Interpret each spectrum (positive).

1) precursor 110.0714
strong (>30%): 110.071 [precursor]
medium (5-30%): 68.050 [C4H6N+ (CH2N2 lost)] 69.045 [C3H5N2+ (C2H3N lost)] 70.066 [C4H8N+ (CN2 lost)] 83.061 [C4H7N2+ (HCN lost)] 88.005
weak (<5%): 55.055 [C4H7+ (CHN3 lost)] 56.050 [C3H6N+ (C2H2N2 lost)] 67.055 71.061 [C3H7N2+ (C2HN lost)] 77.999 78.999 79.997 81.045 [C4H5N2+ (CH3N lost)] 82.053 82.066 87.004 89.002 93.045 [C5H5N2+ (NH3 lost)] 97.010 100.014 108.056
Composition C5H8N3+; not identified further. Confidence 1.00. It comes off at 250 s.

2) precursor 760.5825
strong (>30%): 184.073 [C5H15NO4P+]
medium (5-30%): 60.081 [C3H10N+] 86.097 [C5H12N+] 125.000 [C2H6O4P+] 185.077
weak (<5%): 71.073 98.984
Lipid: PC 34:1 (C42H82NO8P, [M+H]+). It comes off at 251 s.

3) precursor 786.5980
strong (>30%): 86.097 [C5H12N+] 184.073 [C5H15NO4P+]
medium (5-30%): 60.081 [C3H10N+] 125.000 [C2H6O4P+]
weak (<5%): 71.073 98.984 185.077
Fragments are those of a phosphatidylcholine. Mass fits PC 36:2, C44H84NO8P, as [M+H]+. It comes off at 252 s.

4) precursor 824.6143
strong (>30%): 86.097 [C5H12N+] 184.073 [C5H15NO4P+]
medium (5-30%): 60.081 [C3H10N+] 125.000 [C2H6O4P+] 185.077
weak (<5%): 71.074 98.984 104.107
Composition C47H87NO8P+; not identified further. Likely class: Glycerophospholipids. Confidence 0.99. It comes off at 252 s.

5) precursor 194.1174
strong (>30%): 67.055 [C5H7+] 81.045 81.070 [C6H9+] 110.072 114.066 135.044 [C8H7O2+ (C3H9N lost)] 136.087 194.117 [precursor]
medium (5-30%): 56.050 [C3H6N+] 58.066 [C3H8N+] 79.055 [C6H7+] 81.034 [C5H5O+] 83.061 91.055 [C7H7+] 93.070 [C7H9+] 95.061 95.086 [C7H11+ (C4H5NO2 lost)] 105.070 [C8H9+ (C3H7NO2 lost)] 107.049 [C7H7O+ (C4H9NO lost)] 107.086 [C8H11+ (C3H5NO2 lost)] 109.065 [C7H9O+ (C4H7NO lost)] 109.076 122.071 134.071 135.117 [C10H15+ (CHNO2 lost)] 151.097 166.109 192.124
Composition C11H16NO2+; not identified further. Confidence 0.90. It comes off at 254 s.

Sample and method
Organism or sample type: Mus musculus
Mass spectrometer: Q Exactive
Extract: dichloromethane-methanol (3:1)
Method: C8 column, positive mode, Q Exactive
Material: heart slices
Data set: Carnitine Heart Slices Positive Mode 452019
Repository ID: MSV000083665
